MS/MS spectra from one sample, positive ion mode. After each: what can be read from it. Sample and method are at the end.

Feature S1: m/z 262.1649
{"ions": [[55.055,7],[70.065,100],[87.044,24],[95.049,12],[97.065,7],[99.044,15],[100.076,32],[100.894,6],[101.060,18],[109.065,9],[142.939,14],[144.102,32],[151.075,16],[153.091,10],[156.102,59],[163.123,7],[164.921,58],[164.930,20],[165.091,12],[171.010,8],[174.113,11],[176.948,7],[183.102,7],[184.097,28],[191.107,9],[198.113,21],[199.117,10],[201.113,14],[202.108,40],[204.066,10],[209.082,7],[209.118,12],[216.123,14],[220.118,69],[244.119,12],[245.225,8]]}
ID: Ion formula C12H24NO5+; adduct and structure open. RT = 1.5 min.
Peak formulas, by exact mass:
220.118 = C9H18NO5+ loss of C3H6
216.123 = C10H18NO4+ loss of C2H6O
209.118 = C12H17O3+ loss of 2 H2O + NH3
202.108 = C9H16NO4+ loss of C3H8O
201.113 = C10H17O4+ loss of C2H7NO
198.113 = C10H16NO3+ loss of C2H8O2
191.107 = C12H15O2+ loss of H9NO3
184.097 = C9H14NO3+ loss of C3H10O2
183.102 = C10H15O3+ loss of C2H9NO2
174.113 = C8H16NO3+ loss of C4H8O2
165.091 = C10H13O2+ loss of C2H11NO3
156.102 = C8H14NO2+ loss of C4H10O3
153.091 = C9H13O2+ loss of C3H11NO3
151.075 = C9H11O2+ loss of C3H13NO3
109.065 = C7H9O+ loss of C5H15NO4
101.060 = C5H9O2+ loss of C7H15NO3
99.044 = C5H7O2+ loss of C7H17NO3
97.065 = C6H9O+ loss of C6H15NO4
95.049 = C6H7O+ loss of C6H17NO4
87.044 = C4H7O2+ loss of C8H17NO3
55.055 = C4H7+

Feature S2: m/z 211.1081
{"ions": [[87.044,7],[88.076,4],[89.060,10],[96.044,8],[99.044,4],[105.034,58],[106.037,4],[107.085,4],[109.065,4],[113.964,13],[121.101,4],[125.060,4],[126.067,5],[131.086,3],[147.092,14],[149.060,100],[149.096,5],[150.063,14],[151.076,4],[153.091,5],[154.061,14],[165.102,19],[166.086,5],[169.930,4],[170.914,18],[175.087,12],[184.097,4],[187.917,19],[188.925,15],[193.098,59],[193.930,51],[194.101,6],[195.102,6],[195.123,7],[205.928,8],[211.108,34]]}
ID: Ion formula C10H15N2O3+; adduct and structure open. RT = 1.5 min.
Peak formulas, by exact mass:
211.108 = C10H15N2O3+ precursor
193.098 = C10H13N2O2+ loss of H2O
175.087 = C10H11N2O+ loss of 2 H2O
166.086 = C9H12NO2+ loss of CH3NO
165.102 = C9H13N2O+ loss of CH2O2
153.091 = C9H13O2+ loss of CH2N2O
151.076 = C9H11O2+ loss of CH4N2O
149.060 = C9H9O2+ loss of CH6N2O
147.092 = C9H11N2+ loss of CH2O2 + H2O
125.060 = C7H9O2+ loss of C3H6N2O
109.065 = C7H9O+ loss of C3H6N2O2
107.085 = C8H11+ loss of C2H4N2O3
105.034 = C7H5O+ loss of C3H10N2O2
99.044 = C5H7O2+ loss of C5H8N2O
96.044 = C5H6NO+ loss of C5H9NO2
89.060 = C4H9O2+ loss of C6H6N2O
87.044 = C4H7O2+ loss of C6H8N2O
Chance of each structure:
2-amino-4-oxo-4-phenylbutanoic acid, NC(CC(=O)c1ccccc1)C(=O)O as [M+NH4]+ (0.08)
Pelopurin A, O=C1C2CCCN2C(=O)C2(O)CCCN12 as [M+H]+ (0.07)
other (0.85)

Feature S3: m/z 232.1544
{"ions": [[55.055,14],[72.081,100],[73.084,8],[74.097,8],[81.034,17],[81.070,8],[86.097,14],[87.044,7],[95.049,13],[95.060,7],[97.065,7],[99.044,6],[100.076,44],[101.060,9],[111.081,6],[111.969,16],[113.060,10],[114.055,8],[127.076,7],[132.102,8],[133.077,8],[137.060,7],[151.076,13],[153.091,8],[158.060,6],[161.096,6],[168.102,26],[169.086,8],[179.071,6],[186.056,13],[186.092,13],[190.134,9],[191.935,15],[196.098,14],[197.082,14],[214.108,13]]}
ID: Ion formula C11H22NO4+; adduct and structure open. RT = 1.3 min.
Peak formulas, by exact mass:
169.086 = C9H13O3+ loss of C2H9NO
168.102 = C9H14NO2+ loss of C2H8O2
161.096 = C11H13O+ loss of H9NO3
153.091 = C9H13O2+ loss of C2H9NO2
151.076 = C9H11O2+ loss of C2H11NO2
137.060 = C8H9O2+ loss of C3H13NO2
132.102 = C6H14NO2+ loss of C5H8O2
127.076 = C7H11O2+ loss of C4H11NO2
114.055 = C5H8NO2+ loss of C6H14O2
113.060 = C6H9O2+ loss of C5H13NO2
111.081 = C7H11O+ loss of C4H11NO3
101.060 = C5H9O2+ loss of C6H13NO2
100.076 = C5H10NO+ loss of C6H12O3
99.044 = C5H7O2+ loss of C6H15NO2
97.065 = C6H9O+ loss of C5H13NO3
95.049 = C6H7O+ loss of C5H15NO3
87.044 = C4H7O2+ loss of C7H15NO2
86.097 = C5H12N+ loss of C6H10O4
81.070 = C6H9+ loss of C5H13NO4
81.034 = C5H5O+ loss of C6H17NO3
74.097 = C4H12N+ loss of C7H10O4
72.081 = C4H10N+ loss of C7H12O4
55.055 = C4H7+ loss of C7H15NO4

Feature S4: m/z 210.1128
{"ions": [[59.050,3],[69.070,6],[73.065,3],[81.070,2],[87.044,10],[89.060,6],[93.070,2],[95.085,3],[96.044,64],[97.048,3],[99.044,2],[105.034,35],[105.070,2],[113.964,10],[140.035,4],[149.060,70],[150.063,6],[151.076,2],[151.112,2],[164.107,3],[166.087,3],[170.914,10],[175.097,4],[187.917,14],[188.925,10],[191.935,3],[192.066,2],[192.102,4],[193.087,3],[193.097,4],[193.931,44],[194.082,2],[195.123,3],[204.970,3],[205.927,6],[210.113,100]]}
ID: Ion formula C11H16NO3+; adduct and structure open. RT = 1.3 min.
Peak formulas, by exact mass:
210.113 = C11H16NO3+ precursor
192.102 = C11H14NO2+ loss of H2O
164.107 = C10H14NO+ loss of CH2O2
149.060 = C9H9O2+ loss of C2H7NO
140.035 = C6H6NO3+ loss of C5H10
105.034 = C7H5O+ loss of C4H11NO2
96.044 = C5H6NO+ loss of C6H10O2
95.085 = C7H11+ loss of C4H5NO3
87.044 = C4H7O2+ loss of C7H9NO
73.065 = C4H9O+ loss of C7H7NO2
69.070 = C5H9+ loss of C6H7NO3
59.050 = C3H7O+ loss of C8H9NO2
Chance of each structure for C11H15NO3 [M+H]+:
N,N-bis(2-hydroxyethyl)benzamide, O=C(c1ccccc1)N(CCO)CCO (0.22)
other (0.78)

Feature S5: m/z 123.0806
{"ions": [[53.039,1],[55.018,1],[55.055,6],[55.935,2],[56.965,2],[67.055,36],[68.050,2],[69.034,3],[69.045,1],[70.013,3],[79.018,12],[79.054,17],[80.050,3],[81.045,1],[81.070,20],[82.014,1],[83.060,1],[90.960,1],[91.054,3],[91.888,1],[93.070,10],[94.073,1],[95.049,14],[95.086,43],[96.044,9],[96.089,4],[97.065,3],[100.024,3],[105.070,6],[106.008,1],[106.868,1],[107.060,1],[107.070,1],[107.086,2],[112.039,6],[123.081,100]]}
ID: Ion formula C8H11O+; adduct and structure open. RT = 1.4 min.
Peak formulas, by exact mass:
123.081 = C8H11O+ precursor
105.070 = C8H9+ loss of H2O
97.065 = C6H9O+ loss of C2H2
95.086 = C7H11+ loss of CO
95.049 = C6H7O+ loss of C2H4
93.070 = C7H9+ loss of CH2O
91.054 = C7H7+ loss of CH4O
81.070 = C6H9+ loss of C2H2O
79.054 = C6H7+ loss of C2H4O
79.018 = C5H3O+ loss of C3H8
69.034 = C4H5O+ loss of C4H6
67.055 = C5H7+ loss of C3H4O
55.055 = C4H7+ loss of C4H4O

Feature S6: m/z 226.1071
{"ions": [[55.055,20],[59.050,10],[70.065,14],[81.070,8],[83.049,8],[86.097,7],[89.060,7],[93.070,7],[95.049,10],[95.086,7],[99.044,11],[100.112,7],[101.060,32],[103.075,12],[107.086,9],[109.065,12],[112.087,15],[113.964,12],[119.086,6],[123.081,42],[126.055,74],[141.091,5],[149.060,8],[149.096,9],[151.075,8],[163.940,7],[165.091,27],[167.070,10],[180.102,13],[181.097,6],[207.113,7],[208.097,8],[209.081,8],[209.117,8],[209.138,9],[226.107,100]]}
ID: Ion C11H16NO4+, likely [M+H]+ of C11H15NO4; structure open. RT = 1.4 min.
Peak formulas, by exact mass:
226.107 = C11H16NO4+ precursor
209.081 = C11H13O4+ loss of NH3
208.097 = C11H14NO3+ loss of H2O
180.102 = C10H14NO2+ loss of CH2O2
167.070 = C9H11O3+ loss of C2H5NO
165.091 = C10H13O2+ loss of CH3NO2
151.075 = C9H11O2+ loss of C2H5NO2
149.096 = C10H13O+ loss of CH3NO3
149.060 = C9H9O2+ loss of C2H7NO2
141.091 = C8H13O2+ loss of C3H3NO2
126.055 = C6H8NO2+ loss of C5H8O2
123.081 = C8H11O+ loss of C3H5NO3
119.086 = C9H11+ loss of C2H5NO4
109.065 = C7H9O+ loss of C4H7NO3
107.086 = C8H11+ loss of C3H5NO4
103.075 = C5H11O2+ loss of C6H5NO2
101.060 = C5H9O2+ loss of C6H7NO2
99.044 = C5H7O2+ loss of C6H9NO2
95.086 = C7H11+ loss of C4H5NO4
95.049 = C6H7O+ loss of C5H9NO3
93.070 = C7H9+ loss of C4H7NO4
89.060 = C4H9O2+ loss of C7H7NO2
86.097 = C5H12N+ loss of C6H4O4
83.049 = C5H7O+ loss of C6H9NO3
81.070 = C6H9+ loss of C5H7NO4
70.065 = C4H8N+ loss of C7H8O4
59.050 = C3H7O+ loss of C8H9NO3
55.055 = C4H7+ loss of C7H9NO4

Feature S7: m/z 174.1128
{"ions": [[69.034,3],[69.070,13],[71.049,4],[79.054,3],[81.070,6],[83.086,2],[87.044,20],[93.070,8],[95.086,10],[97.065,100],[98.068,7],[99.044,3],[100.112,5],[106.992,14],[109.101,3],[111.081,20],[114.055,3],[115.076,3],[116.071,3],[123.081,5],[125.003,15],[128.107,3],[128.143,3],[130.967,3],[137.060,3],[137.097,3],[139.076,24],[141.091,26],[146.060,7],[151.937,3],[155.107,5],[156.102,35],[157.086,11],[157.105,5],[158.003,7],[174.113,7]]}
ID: Ion formula C8H16NO3+; adduct and structure open. RT = 1.3 min.
Peak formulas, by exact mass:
174.113 = C8H16NO3+ precursor
157.086 = C8H13O3+ loss of NH3
156.102 = C8H14NO2+ loss of H2O
139.076 = C8H11O2+ loss of H2O + NH3
111.081 = C7H11O+ loss of CH5NO2
97.065 = C6H9O+ loss of C2H7NO2
95.086 = C7H11+ loss of CH5NO3
93.070 = C7H9+ loss of CH7NO3
87.044 = C4H7O2+ loss of C4H9NO
81.070 = C6H9+ loss of C2H7NO3
71.049 = C4H7O+ loss of C4H9NO2
69.070 = C5H9+ loss of C3H7NO3

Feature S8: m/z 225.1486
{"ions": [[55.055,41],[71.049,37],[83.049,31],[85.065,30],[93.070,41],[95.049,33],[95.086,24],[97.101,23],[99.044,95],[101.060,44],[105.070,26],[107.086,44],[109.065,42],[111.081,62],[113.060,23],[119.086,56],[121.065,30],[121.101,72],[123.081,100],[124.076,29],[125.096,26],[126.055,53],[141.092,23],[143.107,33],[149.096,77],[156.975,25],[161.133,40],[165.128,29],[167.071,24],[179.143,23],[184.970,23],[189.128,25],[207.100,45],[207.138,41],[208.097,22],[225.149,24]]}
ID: Ion formula C13H21O3+; adduct and structure open. RT = 1.6 min.
Peak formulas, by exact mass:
225.149 = C13H21O3+ precursor
207.138 = C13H19O2+ loss of H2O
189.128 = C13H17O+ loss of 2 H2O
179.143 = C12H19O+ loss of CH2O2
167.071 = C9H11O3+ loss of C4H10
165.128 = C11H17O+ loss of C2H4O2
161.133 = C12H17+ loss of CH2O2 + H2O
149.096 = C10H13O+ loss of C3H8O2
143.107 = C8H15O2+ loss of C5H6O
141.092 = C8H13O2+ loss of C5H8O
125.096 = C8H13O+ loss of C5H8O2
123.081 = C8H11O+ loss of C5H10O2
121.101 = C9H13+ loss of C4H8O3
121.065 = C8H9O+ loss of C5H12O2
119.086 = C9H11+ loss of C4H10O3
113.060 = C6H9O2+ loss of C7H12O
111.081 = C7H11O+ loss of C6H10O2
109.065 = C7H9O+ loss of C6H12O2
107.086 = C8H11+ loss of C5H10O3
105.070 = C8H9+ loss of C5H12O3
101.060 = C5H9O2+ loss of C8H12O
99.044 = C5H7O2+ loss of C8H14O
97.101 = C7H13+ loss of C6H8O3
95.086 = C7H11+ loss of C6H10O3
95.049 = C6H7O+ loss of C7H14O2
93.070 = C7H9+ loss of C6H12O3
85.065 = C5H9O+ loss of C8H12O2
83.049 = C5H7O+ loss of C8H14O2
71.049 = C4H7O+ loss of C9H14O2
55.055 = C4H7+ loss of C9H14O3

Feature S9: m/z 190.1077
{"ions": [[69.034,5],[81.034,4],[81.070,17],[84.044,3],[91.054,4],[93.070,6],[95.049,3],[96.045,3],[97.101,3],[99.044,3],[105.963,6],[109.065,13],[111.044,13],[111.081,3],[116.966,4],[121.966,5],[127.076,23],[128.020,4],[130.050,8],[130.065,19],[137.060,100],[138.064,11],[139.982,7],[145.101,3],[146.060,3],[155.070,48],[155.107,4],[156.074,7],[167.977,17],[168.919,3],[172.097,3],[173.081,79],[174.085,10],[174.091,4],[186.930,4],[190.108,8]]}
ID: Ion formula C8H16NO4+; adduct and structure open. RT = 1.4 min.
Peak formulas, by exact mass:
190.108 = C8H16NO4+ precursor
173.081 = C8H13O4+ loss of NH3
155.070 = C8H11O3+ loss of H2O + NH3
137.060 = C8H9O2+ loss of 2 H2O + NH3
127.076 = C7H11O2+ loss of CH5NO2
111.044 = C6H7O2+ loss of C2H9NO2
109.065 = C7H9O+ loss of CH7NO3
93.070 = C7H9+ loss of CH7NO4
91.054 = C7H7+ loss of CH9NO4
81.070 = C6H9+ loss of C2H7NO4
81.034 = C5H5O+ loss of C3H11NO3
69.034 = C4H5O+ loss of C4H11NO3

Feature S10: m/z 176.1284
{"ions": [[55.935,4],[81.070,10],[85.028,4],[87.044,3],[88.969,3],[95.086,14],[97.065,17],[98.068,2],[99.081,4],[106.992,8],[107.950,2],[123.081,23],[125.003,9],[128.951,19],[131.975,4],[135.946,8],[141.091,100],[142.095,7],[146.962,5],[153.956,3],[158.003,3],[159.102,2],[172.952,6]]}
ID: Ion C8H18NO3+, likely [M+NH4]+ of C8H14O3; structure open. RT = 1.5 min.
Peak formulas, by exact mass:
141.091 = C8H13O2+ loss of H2O + NH3
123.081 = C8H11O+ loss of 2 H2O + NH3
99.081 = C6H11O+ loss of C2H7NO2
97.065 = C6H9O+ loss of C2H9NO2
95.086 = C7H11+ loss of CH7NO3
85.028 = C4H5O2+ loss of C4H13NO
81.070 = C6H9+ loss of C2H9NO3
Chance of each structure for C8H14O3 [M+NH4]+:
5-ethyl-5-[(1R)-1-hydroxyethyl]oxolan-2-one, CCC1(C(C)O)CCC(=O)O1 (0.05)
4-ethyl-5-oxohexanoic acid, CCC(CCC(=O)O)C(C)=O (0.05)
6-(1-hydroxyethyl)-5-methyloxan-2-one, CC(O)C1OC(=O)CCC1C (0.04)
other (0.86)

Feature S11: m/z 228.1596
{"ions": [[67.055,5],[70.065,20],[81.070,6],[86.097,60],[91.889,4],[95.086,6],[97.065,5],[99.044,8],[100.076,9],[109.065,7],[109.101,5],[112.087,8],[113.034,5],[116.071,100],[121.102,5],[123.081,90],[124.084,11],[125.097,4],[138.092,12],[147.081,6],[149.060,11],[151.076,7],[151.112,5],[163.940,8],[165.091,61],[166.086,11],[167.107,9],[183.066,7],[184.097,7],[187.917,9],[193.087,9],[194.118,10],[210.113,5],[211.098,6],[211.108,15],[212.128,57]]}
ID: Ion formula C12H22NO3+; adduct and structure open. RT = 1.3 min.
Peak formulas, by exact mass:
212.128 = C11H18NO3+ loss of CH4
194.118 = C11H16NO2+ loss of CH6O
184.097 = C9H14NO3+ loss of C3H8
167.107 = C10H15O2+ loss of C2H7NO
166.086 = C9H12NO2+ loss of C3H10O
165.091 = C10H13O2+ loss of C2H9NO
151.112 = C10H15O+ loss of C2H7NO2
151.076 = C9H11O2+ loss of C3H11NO
147.081 = C10H11O+ loss of C2H11NO2
125.097 = C8H13O+ loss of C4H9NO2
123.081 = C8H11O+ loss of C4H11NO2
121.102 = C9H13+ loss of C3H9NO3
109.101 = C8H13+ loss of C4H9NO3
109.065 = C7H9O+ loss of C5H13NO2
99.044 = C5H7O2+ loss of C7H15NO
97.065 = C6H9O+ loss of C6H13NO2
95.086 = C7H11+ loss of C5H11NO3
81.070 = C6H9+ loss of C6H13NO3
67.055 = C5H7+ loss of C7H15NO3

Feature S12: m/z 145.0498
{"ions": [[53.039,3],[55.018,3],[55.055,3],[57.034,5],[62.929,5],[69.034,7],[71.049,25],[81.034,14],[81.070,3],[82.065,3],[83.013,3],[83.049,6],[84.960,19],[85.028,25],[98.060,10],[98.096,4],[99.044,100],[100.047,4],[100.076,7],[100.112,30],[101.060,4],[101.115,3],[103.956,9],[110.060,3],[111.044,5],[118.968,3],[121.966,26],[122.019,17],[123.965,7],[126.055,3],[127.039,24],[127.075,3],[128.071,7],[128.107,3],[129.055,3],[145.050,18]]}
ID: Ion formula C6H9O4+; adduct and structure open. RT = 1.3 min.
Peak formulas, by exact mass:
145.050 = C6H9O4+ precursor
127.039 = C6H7O3+ loss of H2O
99.044 = C5H7O2+ loss of CH2O2
85.028 = C4H5O2+ loss of C2H4O2
83.049 = C5H7O+ loss of CH2O3
81.034 = C5H5O+ loss of CH2O2 + H2O
71.049 = C4H7O+ loss of C2H2O3
69.034 = C4H5O+ loss of C2H4O3
57.034 = C3H5O+ loss of C3H4O3

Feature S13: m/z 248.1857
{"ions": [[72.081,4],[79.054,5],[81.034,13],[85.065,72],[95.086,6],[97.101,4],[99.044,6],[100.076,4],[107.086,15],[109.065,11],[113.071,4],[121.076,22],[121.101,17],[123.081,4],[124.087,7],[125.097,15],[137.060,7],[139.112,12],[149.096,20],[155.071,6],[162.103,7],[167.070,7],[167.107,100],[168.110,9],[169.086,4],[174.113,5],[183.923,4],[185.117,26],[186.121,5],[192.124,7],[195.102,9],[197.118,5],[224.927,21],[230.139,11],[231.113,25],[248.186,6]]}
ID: Ion C12H26NO4+, likely [M+NH4]+ of C12H22O4; structure open. RT = 1.4 min.
Peak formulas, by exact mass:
248.186 = C12H26NO4+ precursor
192.124 = C8H18NO4+ loss of C4H8
185.117 = C10H17O3+ loss of C2H9NO
174.113 = C8H16NO3+ loss of C4H10O
167.107 = C10H15O2+ loss of C2H11NO2
149.096 = C10H13O+ loss of C2H13NO3
139.112 = C9H15O+ loss of C3H11NO3
125.097 = C8H13O+ loss of C4H13NO3
121.101 = C9H13+ loss of C3H13NO4
109.065 = C7H9O+ loss of C5H17NO3
107.086 = C8H11+ loss of C4H15NO4
99.044 = C5H7O2+ loss of C7H19NO2
97.101 = C7H13+ loss of C5H13NO4
95.086 = C7H11+ loss of C5H15NO4
85.065 = C5H9O+ loss of C7H17NO3
81.034 = C5H5O+ loss of C7H21NO3
79.054 = C6H7+ loss of C6H19NO4

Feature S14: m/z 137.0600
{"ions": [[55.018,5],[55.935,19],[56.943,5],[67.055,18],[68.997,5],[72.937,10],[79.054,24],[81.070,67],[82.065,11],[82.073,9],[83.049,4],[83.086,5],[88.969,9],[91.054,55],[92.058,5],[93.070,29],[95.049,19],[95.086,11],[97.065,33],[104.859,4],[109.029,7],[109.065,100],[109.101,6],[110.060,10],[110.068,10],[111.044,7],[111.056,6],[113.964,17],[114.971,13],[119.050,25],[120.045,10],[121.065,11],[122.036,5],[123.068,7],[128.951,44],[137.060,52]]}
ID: Ion formula C8H9O2+; adduct and structure open. RT = 1.4 min.
Peak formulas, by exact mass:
137.060 = C8H9O2+ precursor
119.050 = C8H7O+ loss of H2O
111.044 = C6H7O2+ loss of C2H2
109.065 = C7H9O+ loss of CO
109.029 = C6H5O2+ loss of C2H4
95.049 = C6H7O+ loss of C2H2O
93.070 = C7H9+ loss of CO2
91.054 = C7H7+ loss of CH2O2
83.049 = C5H7O+ loss of C3H2O
81.070 = C6H9+ loss of C2O2
79.054 = C6H7+ loss of C2H2O2
68.997 = C3HO2+ loss of C5H8
67.055 = C5H7+ loss of C3H2O2
55.018 = C3H3O+ loss of C5H6O

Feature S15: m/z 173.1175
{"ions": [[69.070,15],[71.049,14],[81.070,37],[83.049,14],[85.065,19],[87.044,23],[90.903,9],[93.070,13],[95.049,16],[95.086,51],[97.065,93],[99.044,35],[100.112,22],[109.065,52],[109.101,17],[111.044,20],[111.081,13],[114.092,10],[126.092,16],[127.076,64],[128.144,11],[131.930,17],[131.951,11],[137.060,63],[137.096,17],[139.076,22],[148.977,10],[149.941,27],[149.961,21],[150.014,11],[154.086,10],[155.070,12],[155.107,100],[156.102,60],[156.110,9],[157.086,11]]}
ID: Ion C9H17O3+, likely [M+H]+ of C9H16O3; structure open. RT = 1.6 min.
Peak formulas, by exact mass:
157.086 = C8H13O3+ loss of CH4
155.107 = C9H15O2+ loss of H2O
139.076 = C8H11O2+ loss of CH6O
137.096 = C9H13O+ loss of 2 H2O
127.076 = C7H11O2+ loss of C2H6O
111.081 = C7H11O+ loss of C2H6O2
111.044 = C6H7O2+ loss of C3H10O
109.101 = C8H13+ loss of CH2O2 + H2O
109.065 = C7H9O+ loss of C2H8O2
99.044 = C5H7O2+ loss of C4H10O
97.065 = C6H9O+ loss of C3H8O2
95.086 = C7H11+ loss of C2H6O3
95.049 = C6H7O+ loss of C3H10O2
93.070 = C7H9+ loss of C2H8O3
87.044 = C4H7O2+ loss of C5H10O
85.065 = C5H9O+ loss of C4H8O2
83.049 = C5H7O+ loss of C4H10O2
81.070 = C6H9+ loss of C3H8O3
71.049 = C4H7O+ loss of C5H10O2
69.070 = C5H9+ loss of C4H8O3

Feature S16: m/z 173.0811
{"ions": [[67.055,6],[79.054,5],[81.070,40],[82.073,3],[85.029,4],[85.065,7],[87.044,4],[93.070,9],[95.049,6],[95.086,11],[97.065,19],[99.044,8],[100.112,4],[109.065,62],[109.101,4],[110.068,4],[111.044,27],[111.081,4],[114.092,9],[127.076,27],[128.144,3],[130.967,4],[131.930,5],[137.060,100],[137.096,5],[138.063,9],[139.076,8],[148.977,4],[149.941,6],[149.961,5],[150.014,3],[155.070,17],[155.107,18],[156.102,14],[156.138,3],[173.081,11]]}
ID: Ion C8H13O4+, likely [M+H]+ of C8H12O4; structure open. RT = 1.5 min.
Peak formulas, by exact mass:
173.081 = C8H13O4+ precursor
155.070 = C8H11O3+ loss of H2O
137.060 = C8H9O2+ loss of 2 H2O
127.076 = C7H11O2+ loss of CH2O2
111.081 = C7H11O+ loss of CH2O3
111.044 = C6H7O2+ loss of C2H6O2
109.065 = C7H9O+ loss of CH2O2 + H2O
99.044 = C5H7O2+ loss of C3H6O2
97.065 = C6H9O+ loss of C2H4O3
95.086 = C7H11+ loss of CH2O4
95.049 = C6H7O+ loss of C2H6O3
93.070 = C7H9+ loss of CH4O4
87.044 = C4H7O2+ loss of C4H6O2
85.065 = C5H9O+ loss of C3H4O3
81.070 = C6H9+ loss of C2H4O4
79.054 = C6H7+ loss of C2H6O4
67.055 = C5H7+ loss of C3H6O4

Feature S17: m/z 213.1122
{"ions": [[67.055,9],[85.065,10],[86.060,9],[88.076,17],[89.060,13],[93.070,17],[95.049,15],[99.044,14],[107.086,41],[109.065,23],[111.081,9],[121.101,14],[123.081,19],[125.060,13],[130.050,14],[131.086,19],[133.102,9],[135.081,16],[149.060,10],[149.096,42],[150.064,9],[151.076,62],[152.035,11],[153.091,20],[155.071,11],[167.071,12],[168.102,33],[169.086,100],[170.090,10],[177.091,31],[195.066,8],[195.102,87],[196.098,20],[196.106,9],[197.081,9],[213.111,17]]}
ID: Ion formula C11H17O4+; adduct and structure open. RT = 1.4 min.
Peak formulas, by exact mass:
213.111 = C11H17O4+ precursor
197.081 = C10H13O4+ loss of CH4
195.102 = C11H15O3+ loss of H2O
177.091 = C11H13O2+ loss of 2 H2O
169.086 = C9H13O3+ loss of C2H4O
167.071 = C9H11O3+ loss of C2H6O
155.071 = C8H11O3+ loss of C3H6O
153.091 = C9H13O2+ loss of C2H4O2
151.076 = C9H11O2+ loss of C2H6O2
149.096 = C10H13O+ loss of CH2O2 + H2O
149.060 = C9H9O2+ loss of C2H8O2
135.081 = C9H11O+ loss of C2H6O3
133.102 = C10H13+ loss of CH4O4
131.086 = C10H11+ loss of CH6O4
125.060 = C7H9O2+ loss of C4H8O2
123.081 = C8H11O+ loss of C3H6O3
121.101 = C9H13+ loss of C2H4O4
111.081 = C7H11O+ loss of C4H6O3
109.065 = C7H9O+ loss of C4H8O3
107.086 = C8H11+ loss of C3H6O4
99.044 = C5H7O2+ loss of C6H10O2
95.049 = C6H7O+ loss of C5H10O3
93.070 = C7H9+ loss of C4H8O4
89.060 = C4H9O2+ loss of C7H8O2
85.065 = C5H9O+ loss of C6H8O3
67.055 = C5H7+ loss of C6H10O4

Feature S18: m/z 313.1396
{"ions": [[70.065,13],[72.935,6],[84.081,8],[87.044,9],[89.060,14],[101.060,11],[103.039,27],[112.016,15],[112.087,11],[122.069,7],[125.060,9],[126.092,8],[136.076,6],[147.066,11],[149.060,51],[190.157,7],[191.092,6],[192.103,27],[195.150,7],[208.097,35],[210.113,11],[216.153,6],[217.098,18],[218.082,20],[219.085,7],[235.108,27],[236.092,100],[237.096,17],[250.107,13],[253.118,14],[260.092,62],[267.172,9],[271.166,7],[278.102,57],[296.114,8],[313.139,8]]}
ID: Ion C14H21N2O6+, likely [M+NH4]+ of C14H17NO6; structure open. RT = 1.6 min.
Peak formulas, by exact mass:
313.139 = C14H21N2O6+ precursor
296.114 = C14H18NO6+ loss of NH3
278.102 = C14H16NO5+ loss of H2O + NH3
260.092 = C14H14NO4+ loss of 2 H2O + NH3
253.118 = C12H17N2O4+ loss of C2H4O2
250.107 = C13H16NO4+ loss of CH5NO2
236.092 = C12H14NO4+ loss of C2H7NO2
235.108 = C12H15N2O3+ loss of C2H6O3
218.082 = C12H12NO3+ loss of C2H9NO3
217.098 = C12H13N2O2+ loss of C2H8O4
210.113 = C11H16NO3+ loss of C3H5NO3
208.097 = C11H14NO3+ loss of C3H7NO3
195.150 = C11H19N2O+ loss of C3H2O5
192.103 = C11H14NO2+ loss of C3H7NO4
191.092 = C8H15O5+ loss of C6H6N2O
149.060 = C9H9O2+ loss of C5H12N2O4
147.066 = C6H11O4+ loss of C8H10N2O2
136.076 = C8H10NO+ loss of C6H11NO5
126.092 = C7H12NO+ loss of C7H9NO5
125.060 = C7H9O2+ loss of C7H12N2O4
112.016 = C5H4O3+•
103.039 = C4H7O3+
101.060 = C5H9O2+
89.060 = C4H9O2+
87.044 = C4H7O2+
84.081 = C5H10N+
70.065 = C4H8N+

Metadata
Organism: Homo sapiens
Acquired on: Q Exactive
Study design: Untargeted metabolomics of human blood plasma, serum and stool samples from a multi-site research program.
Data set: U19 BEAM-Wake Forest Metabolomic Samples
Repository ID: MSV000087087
